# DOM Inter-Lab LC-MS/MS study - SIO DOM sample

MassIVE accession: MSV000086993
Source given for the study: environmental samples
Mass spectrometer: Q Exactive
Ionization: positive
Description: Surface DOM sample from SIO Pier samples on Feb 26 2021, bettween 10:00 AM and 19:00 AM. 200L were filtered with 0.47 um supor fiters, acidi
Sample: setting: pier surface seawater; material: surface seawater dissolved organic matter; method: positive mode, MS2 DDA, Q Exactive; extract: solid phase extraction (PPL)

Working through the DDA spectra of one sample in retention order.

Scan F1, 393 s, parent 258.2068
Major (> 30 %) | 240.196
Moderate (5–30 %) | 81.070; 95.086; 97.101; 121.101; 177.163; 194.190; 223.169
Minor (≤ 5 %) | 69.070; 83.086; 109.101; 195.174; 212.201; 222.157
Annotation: Ion C14H28NO3+, likely [M+H]+ of C14H27NO3; structure open. Likely class: Fatty Acyls.
Ranked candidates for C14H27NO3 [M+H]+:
  14-amino-14-oxotetradecanoic acid, NC(=O)CCCCCCCCCCCCC(=O)O (in silico) 12%
  14-amino-7-oxotetradecanoic acid, NCCCCCCCC(=O)CCCCCC(=O)O 6%
  other 82%
Assigned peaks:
  69.070 C5H9+
  81.070 C6H9+
  83.086 C6H11+
  95.086 C7H11+
  97.101 C7H13+
  109.101 C8H13+
  177.163 C13H21+ loss of CH7NO3
  194.190 C13H24N+ loss of CH2O2 + H2O
  195.174 C13H23O+ loss of CH5NO2
  212.201 C13H26NO+ loss of CH2O2
  223.169 C14H23O2+ loss of H2O + NH3
  240.196 C14H26NO2+ loss of H2O

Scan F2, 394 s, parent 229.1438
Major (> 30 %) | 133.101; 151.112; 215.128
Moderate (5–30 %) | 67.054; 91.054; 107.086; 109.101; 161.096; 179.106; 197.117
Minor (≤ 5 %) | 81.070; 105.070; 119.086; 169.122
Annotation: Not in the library, but it fragments like 10-Methoxy-10-oxodecanoic acid (COC(=O)CCCCCCCCC(=O)O) offset by +12.0000 = +C. Ion C12H21O4+, neutral C12H20O4. Treat the relationship as a lead only.
Assigned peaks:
  67.054 C5H7+
  81.070 C6H9+
  91.054 C7H7+
  105.070 C8H9+
  107.086 C8H11+
  109.101 C8H13+
  119.086 C9H11+
  133.101 C10H13+ loss of C2H8O4
  151.112 C10H15O+ loss of C2H6O3
  161.096 C11H13O+ loss of CH8O3
  179.106 C11H15O2+ loss of CH6O2
  197.117 C11H17O3+ loss of CH4O
  215.128 C11H19O4+ loss of CH2

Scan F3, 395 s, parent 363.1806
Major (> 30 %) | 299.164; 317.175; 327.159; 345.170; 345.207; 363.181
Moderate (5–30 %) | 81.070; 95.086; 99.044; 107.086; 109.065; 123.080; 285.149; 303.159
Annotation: Ion formula C20H27O6+; adduct and structure open.
Assigned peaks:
  81.070 C6H9+
  95.086 C7H11+
  99.044 C5H7O2+
  107.086 C8H11+
  109.065 C7H9O+
  285.149 C18H21O3+ loss of C2H6O3
  299.164 C19H23O3+ loss of CH2O2 + H2O
  303.159 C18H23O4+ loss of C2H4O2
  317.175 C19H25O4+ loss of CH2O2
  327.159 C20H23O4+ loss of 2 H2O
  345.170 C20H25O5+ loss of H2O
  363.181 C20H27O6+ precursor

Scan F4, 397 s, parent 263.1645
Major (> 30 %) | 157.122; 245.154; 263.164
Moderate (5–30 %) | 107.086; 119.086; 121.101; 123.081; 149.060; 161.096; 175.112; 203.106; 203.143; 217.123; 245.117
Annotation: Ion formula C16H23O3+; adduct and structure open.
Ranked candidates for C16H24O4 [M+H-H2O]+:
  CC1CCCC=CC2CC(O)CC2C(O)C=CC(=O)O1 44%
  other 56%
Assigned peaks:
  107.086 C8H11+
  119.086 C9H11+
  149.060 C9H9O2+
  157.122 C9H17O2+
  161.096 C11H13O+
  175.112 C12H15O+ loss of C4H8O2
  203.106 C13H15O2+ loss of C3H8O
  203.143 C14H19O+ loss of C2H4O2
  217.123 C14H17O2+ loss of C2H6O
  245.154 C16H21O2+ loss of H2O
  263.164 C16H23O3+ precursor

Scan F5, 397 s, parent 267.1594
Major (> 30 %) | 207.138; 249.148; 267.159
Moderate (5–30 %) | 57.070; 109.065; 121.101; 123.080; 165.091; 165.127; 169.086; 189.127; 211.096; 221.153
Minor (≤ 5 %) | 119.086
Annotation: Ion formula C15H23O4+; adduct and structure open.
Assigned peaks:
  57.070 C4H9+
  109.065 C7H9O+
  119.086 C9H11+
  165.091 C10H13O2+
  165.127 C11H17O+
  169.086 C9H13O3+ loss of C6H10O
  189.127 C13H17O+ loss of C2H6O3
  207.138 C13H19O2+ loss of C2H4O2
  211.096 C11H15O4+ loss of C4H8
  221.153 C14H21O2+ loss of CH2O2
  249.148 C15H21O3+ loss of H2O
  267.159 C15H23O4+ precursor

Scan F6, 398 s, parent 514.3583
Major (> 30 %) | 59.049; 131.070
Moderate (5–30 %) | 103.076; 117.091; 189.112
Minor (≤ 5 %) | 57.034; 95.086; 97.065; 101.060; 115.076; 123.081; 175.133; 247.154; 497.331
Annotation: Ion C24H52NO10+, likely [M+NH4]+ of C24H48O10; structure open.
Ranked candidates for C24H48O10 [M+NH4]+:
  CC(O)COC(C)COC(C)COC(C)COC(C)COC(C)COC(C)COC(C)C(=O)O (in silico) 16%
  CC(O)COC(C)COC(C)COC(C)C(=O)OC(C)COC(C)COC(C)COC(C)CO 8%
  CC(O)COC(C)COC(C)COC(C)COC(C)COC(C)COC(C)COCCC(=O)O 4%
  other 72%
Assigned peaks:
  59.049 C3H7O+
  103.076 C5H11O2+
  117.091 C6H13O2+
  131.070 C6H11O3+
  189.112 C9H17O4+

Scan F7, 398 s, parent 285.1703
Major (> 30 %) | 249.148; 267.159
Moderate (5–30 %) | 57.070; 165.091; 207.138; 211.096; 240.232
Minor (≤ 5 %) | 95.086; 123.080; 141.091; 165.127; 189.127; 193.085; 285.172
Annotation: Ion formula C15H25O5+; adduct and structure open.
Assigned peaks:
  57.070 C4H9+
  141.091 C8H13O2+
  165.091 C10H13O2+
  207.138 C13H19O2+ loss of C2H6O3
  211.096 C11H15O4+ loss of C4H10O
  249.148 C15H21O3+ loss of 2 H2O
  267.159 C15H23O4+ loss of H2O
  285.172 C15H25O5+ precursor

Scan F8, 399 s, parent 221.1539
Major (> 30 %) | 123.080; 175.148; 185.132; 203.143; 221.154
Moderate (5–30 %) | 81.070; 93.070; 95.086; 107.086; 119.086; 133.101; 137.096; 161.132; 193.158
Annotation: Ion formula C14H21O2+; adduct and structure open.
Assigned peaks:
  81.070 C6H9+
  93.070 C7H9+
  95.086 C7H11+
  107.086 C8H11+
  119.086 C9H11+
  133.101 C10H13+ loss of C4H8O2
  137.096 C9H13O+ loss of C5H8O
  161.132 C12H17+ loss of C2H4O2
  175.148 C13H19+ loss of CH2O2
  185.132 C14H17+ loss of 2 H2O
  193.158 C13H21O+ loss of CO
  203.143 C14H19O+ loss of H2O
  221.154 C14H21O2+ precursor

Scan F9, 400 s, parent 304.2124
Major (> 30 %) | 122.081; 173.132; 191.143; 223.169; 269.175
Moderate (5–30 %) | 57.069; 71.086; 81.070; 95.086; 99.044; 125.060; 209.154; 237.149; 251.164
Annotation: Ion formula C15H30NO5+; adduct and structure open.
Assigned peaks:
  57.069 C4H9+
  71.086 C5H11+
  81.070 C6H9+
  95.086 C7H11+
  99.044 C5H7O2+
  125.060 C7H9O2+
  173.132 C13H17+
  191.143 C13H19O+
  209.154 C13H21O2+ loss of C2H9NO3
  223.169 C14H23O2+ loss of CH7NO3
  237.149 C14H21O3+ loss of CH9NO2
  251.164 C15H23O3+ loss of 2 H2O + NH3
  269.175 C15H25O4+ loss of H2O + NH3

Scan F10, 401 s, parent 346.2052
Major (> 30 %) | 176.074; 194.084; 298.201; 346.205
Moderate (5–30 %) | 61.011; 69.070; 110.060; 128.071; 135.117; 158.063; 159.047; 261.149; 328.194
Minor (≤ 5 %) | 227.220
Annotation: Best ion formula, uncertain: C17H32NO4S+.
Assigned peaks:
  61.011 C2H5S+
  69.070 C5H9+
  110.060 C6H8NO+
  128.071 C6H10NO2+
  135.117 C10H15+
  158.063 C7H12NOS+
  159.047 C7H11O2S+
  176.074 C7H14NO2S+
  194.084 C7H16NO3S+
  298.201 C16H28NO4+ loss of CH4S
  328.194 C17H30NO3S+ loss of H2O
  346.205 C17H32NO4S+ precursor

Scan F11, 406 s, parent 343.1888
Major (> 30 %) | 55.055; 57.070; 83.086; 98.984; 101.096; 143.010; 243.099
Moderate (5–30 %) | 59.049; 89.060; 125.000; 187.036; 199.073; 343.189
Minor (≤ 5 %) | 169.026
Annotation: Ion C14H32O7P+, likely [M+H]+ of C14H31O7P; structure open. Likely class: Organic phosphoric acids and derivatives.
Ranked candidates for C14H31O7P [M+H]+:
  bis(2-butoxyethyl) 2-hydroxyethyl phosphate, CCCCOCCOP(=O)(OCCO)OCCOCCCC 30%
  CCCCOCCOCCOP(=O)(O)OCCOCCCC (in silico) 11%
  other 59%
Assigned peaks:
  55.055 C4H7+
  57.070 C4H9+
  59.049 C3H7O+
  83.086 C6H11+
  89.060 C4H9O2+
  98.984 H4O4P+
  101.096 C6H13O+
  125.000 C2H6O4P+
  143.010 C2H8O5P+
  169.026 C4H10O5P+
  187.036 C4H12O6P+
  199.073 C6H16O5P+
  243.099 C8H20O6P+
  343.189 C14H32O7P+ precursor

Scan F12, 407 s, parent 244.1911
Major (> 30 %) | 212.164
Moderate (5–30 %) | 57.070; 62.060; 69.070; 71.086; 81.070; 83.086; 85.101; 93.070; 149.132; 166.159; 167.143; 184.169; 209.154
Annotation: Ion C13H26NO3+, likely [M+H]+ of C13H25NO3; structure open. Likely class: Fatty Acyls.
Assigned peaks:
  57.070 C4H9+
  62.060 C2H8NO+
  69.070 C5H9+
  71.086 C5H11+
  81.070 C6H9+
  83.086 C6H11+
  85.101 C6H13+
  93.070 C7H9+
  149.132 C11H17+ loss of C2H9NO3
  166.159 C11H20N+ loss of C2H6O3
  167.143 C11H19O+ loss of C2H7NO2
  184.169 C11H22NO+ loss of C2H4O2
  209.154 C13H21O2+ loss of H2O + NH3
  212.164 C12H22NO2+ loss of CH4O

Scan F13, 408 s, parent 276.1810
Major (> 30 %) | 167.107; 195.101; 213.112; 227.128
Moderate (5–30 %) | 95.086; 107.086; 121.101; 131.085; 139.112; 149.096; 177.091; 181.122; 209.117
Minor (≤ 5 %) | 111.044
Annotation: Ion formula C13H26NO5+; adduct and structure open.
Assigned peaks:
  95.086 C7H11+
  107.086 C8H11+
  111.044 C6H7O2+
  131.085 C10H11+
  139.112 C9H15O+
  149.096 C10H13O+
  167.107 C10H15O2+
  177.091 C11H13O2+ loss of C2H13NO3
  181.122 C11H17O2+ loss of C2H9NO3
  195.101 C11H15O3+ loss of C2H11NO2
  209.117 C12H17O3+ loss of CH9NO2
  213.112 C11H17O4+ loss of C2H9NO
  227.128 C12H19O4+ loss of CH7NO

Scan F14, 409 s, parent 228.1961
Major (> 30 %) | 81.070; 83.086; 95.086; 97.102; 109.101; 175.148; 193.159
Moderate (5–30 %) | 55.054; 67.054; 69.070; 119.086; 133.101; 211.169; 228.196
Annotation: Ion formula C13H26NO2+; adduct and structure open.
Assigned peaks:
  55.054 C4H7+
  67.054 C5H7+
  69.070 C5H9+
  81.070 C6H9+
  83.086 C6H11+
  95.086 C7H11+
  97.102 C7H13+
  109.101 C8H13+
  119.086 C9H11+
  133.101 C10H13+ loss of C3H13NO2
  175.148 C13H19+ loss of 2 H2O + NH3
  193.159 C13H21O+ loss of H2O + NH3
  211.169 C13H23O2+ loss of NH3
  228.196 C13H26NO2+ precursor

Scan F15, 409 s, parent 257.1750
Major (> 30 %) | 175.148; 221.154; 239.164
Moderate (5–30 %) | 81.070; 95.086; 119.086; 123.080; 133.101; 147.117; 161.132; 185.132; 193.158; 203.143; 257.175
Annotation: Ion formula C14H25O4+; adduct and structure open.
Assigned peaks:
  81.070 C6H9+
  95.086 C7H11+
  119.086 C9H11+
  133.101 C10H13+
  147.117 C11H15+
  161.132 C12H17+ loss of C2H8O4
  175.148 C13H19+ loss of CH6O4
  185.132 C14H17+ loss of H8O4
  193.158 C13H21O+ loss of CH2O2 + H2O
  203.143 C14H19O+ loss of 3 H2O
  221.154 C14H21O2+ loss of 2 H2O
  239.164 C14H23O3+ loss of H2O
  257.175 C14H25O4+ precursor

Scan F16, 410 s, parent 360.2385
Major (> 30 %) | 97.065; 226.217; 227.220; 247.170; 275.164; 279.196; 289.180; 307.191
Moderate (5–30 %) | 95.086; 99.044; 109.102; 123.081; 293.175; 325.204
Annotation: Ion formula C18H34NO6+; adduct and structure open.
Assigned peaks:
  95.086 C7H11+
  97.065 C6H9O+
  99.044 C5H7O2+
  109.102 C8H13+
  226.217 C14H28NO+
  247.170 C16H23O2+
  275.164 C17H23O3+ loss of CH11NO3
  279.196 C17H27O3+ loss of CH7NO3
  289.180 C18H25O3+ loss of H9NO3
  293.175 C17H25O4+ loss of CH9NO2
  307.191 C18H27O4+ loss of 2 H2O + NH3

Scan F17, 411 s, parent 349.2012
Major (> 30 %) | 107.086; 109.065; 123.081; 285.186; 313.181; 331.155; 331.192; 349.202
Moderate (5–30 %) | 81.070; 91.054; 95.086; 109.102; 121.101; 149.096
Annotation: Ion formula C20H29O5+; adduct and structure open.
Assigned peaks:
  81.070 C6H9+
  91.054 C7H7+
  95.086 C7H11+
  107.086 C8H11+
  109.065 C7H9O+
  109.102 C8H13+
  149.096 C10H13O+
  285.186 C19H25O2+ loss of CH2O2 + H2O
  313.181 C20H25O3+ loss of 2 H2O
  331.192 C20H27O4+ loss of H2O
  349.202 C20H29O5+ precursor

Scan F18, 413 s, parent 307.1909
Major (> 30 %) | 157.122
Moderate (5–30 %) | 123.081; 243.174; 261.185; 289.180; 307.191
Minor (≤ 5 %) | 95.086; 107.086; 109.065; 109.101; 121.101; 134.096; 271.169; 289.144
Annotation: Best ion formula, uncertain: C18H27O4+. May be an in-source fragment of F16.
Assigned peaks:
  95.086 C7H11+
  107.086 C8H11+
  157.122 C9H17O2+
  243.174 C17H23O+ loss of CH2O2 + H2O
  261.185 C17H25O2+ loss of CH2O2
  271.169 C18H23O2+ loss of 2 H2O
  289.180 C18H25O3+ loss of H2O
  307.191 C18H27O4+ precursor

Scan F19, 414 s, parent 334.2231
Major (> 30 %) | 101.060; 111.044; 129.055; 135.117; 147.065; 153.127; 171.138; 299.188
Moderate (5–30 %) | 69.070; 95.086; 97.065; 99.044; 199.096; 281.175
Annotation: Ion C16H32NO6+, likely [M+NH4]+ of C16H28O6; structure open.
Ranked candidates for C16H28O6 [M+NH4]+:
  O=C(O)CCCCCCCCCOC(=O)CCCCC(=O)O (in silico) 17%
  other 83%
Assigned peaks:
  69.070 C5H9+
  95.086 C7H11+
  97.065 C6H9O+
  99.044 C5H7O2+
  101.060 C5H9O2+
  111.044 C6H7O2+
  129.055 C6H9O3+
  135.117 C10H15+
  147.065 C6H11O4+
  153.127 C10H17O+
  171.138 C10H19O2+
  281.175 C16H25O4+ loss of 2 H2O + NH3

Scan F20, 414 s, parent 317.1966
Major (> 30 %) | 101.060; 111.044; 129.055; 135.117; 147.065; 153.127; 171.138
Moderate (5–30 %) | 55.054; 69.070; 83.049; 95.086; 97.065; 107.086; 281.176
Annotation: Ion C16H29O6+, likely [M+H]+ of C16H28O6; structure open.
Assigned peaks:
  55.054 C4H7+
  69.070 C5H9+
  83.049 C5H7O+
  95.086 C7H11+
  97.065 C6H9O+
  101.060 C5H9O2+
  107.086 C8H11+
  111.044 C6H7O2+
  129.055 C6H9O3+
  135.117 C10H15+
  147.065 C6H11O4+
  153.127 C10H17O+
  171.138 C10H19O2+
  281.176 C16H25O4+ loss of 2 H2O

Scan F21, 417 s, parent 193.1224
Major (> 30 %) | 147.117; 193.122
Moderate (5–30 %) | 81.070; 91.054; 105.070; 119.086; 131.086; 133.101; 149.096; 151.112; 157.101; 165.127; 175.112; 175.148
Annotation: Ion formula C12H17O2+; adduct and structure open.
Assigned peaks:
  81.070 C6H9+
  91.054 C7H7+
  105.070 C8H9+ loss of C4H8O2
  119.086 C9H11+ loss of C3H6O2
  131.086 C10H11+ loss of C2H6O2
  133.101 C10H13+ loss of C2H4O2
  147.117 C11H15+ loss of CH2O2
  149.096 C10H13O+ loss of C2H4O
  151.112 C10H15O+ loss of C2H2O
  157.101 C12H13+ loss of 2 H2O
  165.127 C11H17O+ loss of CO
  175.112 C12H15O+ loss of H2O
  193.122 C12H17O2+ precursor

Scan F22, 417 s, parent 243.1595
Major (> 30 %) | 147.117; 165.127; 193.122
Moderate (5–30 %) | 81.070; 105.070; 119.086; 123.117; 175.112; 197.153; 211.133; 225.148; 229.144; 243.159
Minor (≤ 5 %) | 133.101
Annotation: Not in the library, but it fragments like Methyl jasmonate (CCC=CCC1C(=O)CCC1CC(=O)OC) offset by +18.0106 = +H2O. Ion formula C13H23O4+. The scaffold is a hypothesis.
Assigned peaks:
  81.070 C6H9+
  105.070 C8H9+
  119.086 C9H11+
  123.117 C9H15+
  133.101 C10H13+
  147.117 C11H15+ loss of C2H8O4
  165.127 C11H17O+ loss of C2H6O3
  175.112 C12H15O+ loss of CH8O3
  193.122 C12H17O2+ loss of CH6O2
  211.133 C12H19O3+ loss of CH4O
  225.148 C13H21O3+ loss of H2O
  243.159 C13H23O4+ precursor

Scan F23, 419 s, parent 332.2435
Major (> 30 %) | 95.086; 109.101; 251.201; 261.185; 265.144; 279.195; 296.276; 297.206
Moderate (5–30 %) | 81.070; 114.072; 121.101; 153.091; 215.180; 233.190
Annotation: Ion C17H34NO5+, likely [M+NH4]+ of C17H30O5; structure open.
Assigned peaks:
  81.070 C6H9+
  95.086 C7H11+
  109.101 C8H13+
  153.091 C9H13O2+
  215.180 C16H23+
  233.190 C16H25O+ loss of CH9NO4
  251.201 C16H27O2+ loss of CH7NO3
  261.185 C17H25O2+ loss of H9NO3
  279.195 C17H27O3+ loss of 2 H2O + NH3
  297.206 C17H29O4+ loss of H2O + NH3

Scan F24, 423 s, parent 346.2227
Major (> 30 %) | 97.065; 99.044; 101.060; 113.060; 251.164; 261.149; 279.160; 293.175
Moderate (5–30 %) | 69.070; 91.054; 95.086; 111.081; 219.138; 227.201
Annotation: Ion C17H32NO6+, likely [M+NH4]+ of C17H28O6; structure open.
Assigned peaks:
  69.070 C5H9+
  91.054 C7H7+
  95.086 C7H11+
  97.065 C6H9O+
  99.044 C5H7O2+
  101.060 C5H9O2+
  111.081 C7H11O+
  113.060 C6H9O2+
  219.138 C14H19O2+
  227.201 C14H27O2+
  251.164 C15H23O3+ loss of C2H9NO3
  261.149 C16H21O3+ loss of CH11NO3
  279.160 C16H23O4+ loss of CH9NO2
  293.175 C17H25O4+ loss of 2 H2O + NH3

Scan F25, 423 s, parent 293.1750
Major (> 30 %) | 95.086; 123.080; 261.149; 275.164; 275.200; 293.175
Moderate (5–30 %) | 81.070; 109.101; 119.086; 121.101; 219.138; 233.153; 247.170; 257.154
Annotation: Ion formula C17H25O4+; adduct and structure open. May be an in-source fragment of F24.
Assigned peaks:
  81.070 C6H9+
  95.086 C7H11+
  109.101 C8H13+
  119.086 C9H11+
  219.138 C14H19O2+ loss of C3H6O2
  233.153 C15H21O2+ loss of C2H4O2
  247.170 C16H23O2+ loss of CH2O2
  257.154 C17H21O2+ loss of 2 H2O
  261.149 C16H21O3+ loss of CH4O
  275.164 C17H23O3+ loss of H2O
  293.175 C17H25O4+ precursor

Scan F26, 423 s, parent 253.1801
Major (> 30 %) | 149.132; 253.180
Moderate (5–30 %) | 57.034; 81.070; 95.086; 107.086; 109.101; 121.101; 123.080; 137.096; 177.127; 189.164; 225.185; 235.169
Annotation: Ion formula C15H25O3+; adduct and structure open.
Assigned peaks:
  57.034 C3H5O+
  81.070 C6H9+
  95.086 C7H11+
  107.086 C8H11+
  109.101 C8H13+
  137.096 C9H13O+
  149.132 C11H17+
  177.127 C12H17O+ loss of C3H8O2
  189.164 C14H21+ loss of CH2O2 + H2O
  225.185 C14H25O2+ loss of CO
  235.169 C15H23O2+ loss of H2O
  253.180 C15H25O3+ precursor

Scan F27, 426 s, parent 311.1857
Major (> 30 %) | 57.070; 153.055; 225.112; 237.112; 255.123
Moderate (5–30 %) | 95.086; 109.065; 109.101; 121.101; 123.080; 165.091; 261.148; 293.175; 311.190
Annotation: Ion formula C17H27O5+; adduct and structure open.
Assigned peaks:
  57.070 C4H9+
  95.086 C7H11+
  109.065 C7H9O+
  109.101 C8H13+
  153.055 C8H9O3+
  165.091 C10H13O2+
  225.112 C12H17O4+ loss of C5H10O
  237.112 C13H17O4+ loss of C4H10O
  255.123 C13H19O5+ loss of C4H8
  261.148 C16H21O3+ loss of CH6O2
  293.175 C17H25O4+ loss of H2O

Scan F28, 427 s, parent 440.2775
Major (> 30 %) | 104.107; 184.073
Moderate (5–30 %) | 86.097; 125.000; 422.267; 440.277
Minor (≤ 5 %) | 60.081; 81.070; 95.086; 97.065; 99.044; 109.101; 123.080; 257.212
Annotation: Lipid: LPC 12:0 (C20H42NO7P, [M+H]+).
Assigned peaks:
  60.081 C3H10N+
  86.097 C5H12N+
  104.107 C5H14NO+
  125.000 C2H6O4P+
  184.073 C5H15NO4P+
  257.212 C15H29O3+
  422.267 C20H41NO6P+ loss of H2O
  440.277 C20H43NO7P+ precursor

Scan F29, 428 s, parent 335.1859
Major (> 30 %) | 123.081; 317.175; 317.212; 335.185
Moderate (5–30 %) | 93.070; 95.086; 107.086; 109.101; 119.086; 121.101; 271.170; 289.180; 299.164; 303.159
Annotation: Ion formula C19H27O5+; adduct and structure open.
Assigned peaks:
  93.070 C7H9+
  95.086 C7H11+
  107.086 C8H11+
  109.101 C8H13+
  119.086 C9H11+
  271.170 C18H23O2+ loss of CH2O2 + H2O
  289.180 C18H25O3+ loss of CH2O2
  299.164 C19H23O3+ loss of 2 H2O
  303.159 C18H23O4+ loss of CH4O
  317.175 C19H25O4+ loss of H2O
  335.185 C19H27O5+ precursor

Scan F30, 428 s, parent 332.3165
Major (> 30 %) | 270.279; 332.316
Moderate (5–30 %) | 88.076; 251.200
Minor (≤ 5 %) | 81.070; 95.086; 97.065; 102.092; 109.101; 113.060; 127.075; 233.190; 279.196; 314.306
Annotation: Ion formula C19H42NO3+; adduct and structure open.
Assigned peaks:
  81.070 C6H9+
  95.086 C7H11+
  97.065 C6H9O+
  109.101 C8H13+
  113.060 C6H9O2+
  127.075 C7H11O2+
  270.279 C17H36NO+ loss of C2H6O2
  314.306 C19H40NO2+ loss of H2O
  332.316 C19H42NO3+ precursor

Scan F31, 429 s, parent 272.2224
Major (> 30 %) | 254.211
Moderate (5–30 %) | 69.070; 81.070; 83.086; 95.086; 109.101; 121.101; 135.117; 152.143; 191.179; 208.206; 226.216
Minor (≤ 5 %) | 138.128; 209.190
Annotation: Ion C15H30NO3+, likely [M+H]+ of C15H29NO3; structure open.
Ranked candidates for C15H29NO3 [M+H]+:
  15-amino-15-oxopentadecanoic acid, NC(=O)CCCCCCCCCCCCCC(=O)O (in silico) 16%
  other 84%
Assigned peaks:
  69.070 C5H9+
  81.070 C6H9+
  83.086 C6H11+
  95.086 C7H11+
  109.101 C8H13+
  135.117 C10H15+
  138.128 C9H16N+
  152.143 C10H18N+
  191.179 C14H23+ loss of CH7NO3
  208.206 C14H26N+ loss of CH2O2 + H2O
  209.190 C14H25O+ loss of CH5NO2
  226.216 C14H28NO+ loss of CH2O2
  254.211 C15H28NO2+ loss of H2O

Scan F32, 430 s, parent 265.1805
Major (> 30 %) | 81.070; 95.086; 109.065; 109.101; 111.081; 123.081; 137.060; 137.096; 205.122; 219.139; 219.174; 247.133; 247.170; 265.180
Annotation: Ion formula C16H25O3+; adduct and structure open.
Assigned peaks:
  81.070 C6H9+
  95.086 C7H11+
  109.065 C7H9O+
  109.101 C8H13+
  111.081 C7H11O+
  137.060 C8H9O2+
  137.096 C9H13O+
  205.122 C13H17O2+ loss of C3H8O
  219.139 C14H19O2+ loss of C2H6O
  219.174 C15H23O+ loss of CH2O2
  247.170 C16H23O2+ loss of H2O
  265.180 C16H25O3+ precursor

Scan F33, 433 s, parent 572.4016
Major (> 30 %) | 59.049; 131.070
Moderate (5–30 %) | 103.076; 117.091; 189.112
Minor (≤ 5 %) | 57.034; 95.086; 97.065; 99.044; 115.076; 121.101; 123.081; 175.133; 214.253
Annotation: Ion C27H58NO11+, likely [M+NH4]+ of C27H54O11; structure open.
Ranked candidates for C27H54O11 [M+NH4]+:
  CC(O)COC(C)COC(C)COC(C)COC(C)COC(C)COC(C)COC(C)COC(C)C(=O)O (in silico) 10%
  CC(O)COC(C)COC(C)COC(C)C(=O)OC(C)COC(C)COC(C)COC(C)COC(C)CO 8%
  CC(O)COC(C)COC(C)COC(C)COC(C)COC(C)COC(C)COC(C)COCCC(=O)O 7%
  other 75%
Assigned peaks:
  59.049 C3H7O+
  97.065 C6H9O+
  103.076 C5H11O2+
  117.091 C6H13O2+
  131.070 C6H11O3+
  175.133 C9H19O3+
  189.112 C9H17O4+
